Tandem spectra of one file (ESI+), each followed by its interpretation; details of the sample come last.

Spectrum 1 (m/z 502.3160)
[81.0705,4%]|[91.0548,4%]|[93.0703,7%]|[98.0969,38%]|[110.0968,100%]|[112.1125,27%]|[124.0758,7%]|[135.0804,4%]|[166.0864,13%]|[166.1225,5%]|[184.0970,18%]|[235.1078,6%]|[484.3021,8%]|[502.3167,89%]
Ion formula probably C29H44NO6+. Another ion of the same compound would help confirm this. Estimated probability 0.61. Retention time: 449 s.
Annotated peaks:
81.0705: C6H9+
93.0703: C7H9+
98.0969: C6H12N+
110.0968: C7H12N+
112.1125: C7H14N+
124.0758: C7H10NO+
135.0804: C9H11O+
166.0864: C9H12NO2+
166.1225: C10H16NO+
184.0970: C9H14NO3+
502.3167: C29H44NO6+ precursor

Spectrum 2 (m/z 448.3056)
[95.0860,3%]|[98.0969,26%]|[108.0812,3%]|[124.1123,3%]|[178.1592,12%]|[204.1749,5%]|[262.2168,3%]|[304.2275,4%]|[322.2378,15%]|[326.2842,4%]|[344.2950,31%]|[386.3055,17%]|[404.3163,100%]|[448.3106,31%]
Ion formula C26H42NO5+; adduct and structure open. Estimated probability 0.99. Retention time: 465 s.
Annotated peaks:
98.0969: C6H12N+
178.1592: C12H20N+
204.1749: C14H22N+
322.2378: C19H32NO3+
344.2950: C23H38NO+
386.3055: C25H40NO2+ (loss of CH2O3)
404.3163: C25H42NO3+ (loss of CO2)
448.3106: C26H42NO5+ precursor

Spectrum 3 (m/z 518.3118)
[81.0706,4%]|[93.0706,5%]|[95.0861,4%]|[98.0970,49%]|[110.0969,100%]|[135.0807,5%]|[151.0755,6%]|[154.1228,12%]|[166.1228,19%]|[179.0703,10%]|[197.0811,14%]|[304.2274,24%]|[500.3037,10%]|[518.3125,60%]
Ion formula probably C29H44NO7+. Estimated probability 0.77. Retention time: 469 s.
Annotated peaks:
81.0706: C6H9+
93.0706: C7H9+
98.0970: C6H12N+
110.0969: C7H12N+
135.0807: C9H11O+
151.0755: C9H11O2+
154.1228: C9H16NO+
166.1228: C10H16NO+
179.0703: C10H11O3+
197.0811: C10H13O4+
304.2274: C19H30NO2+
518.3125: C29H44NO7+ precursor

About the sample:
Source given for the study: environmental samples
Instrument: Q Exactive
Preparation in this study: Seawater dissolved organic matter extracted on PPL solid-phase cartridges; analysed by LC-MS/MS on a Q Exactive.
Extract: PPL solid phase extraction
Material: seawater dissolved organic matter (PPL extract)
Setting: coastal survey (SMART)
Title: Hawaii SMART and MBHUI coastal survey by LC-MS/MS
Tags: DOM, Hawaii, Non-targeted LC-MS/MS
Accession: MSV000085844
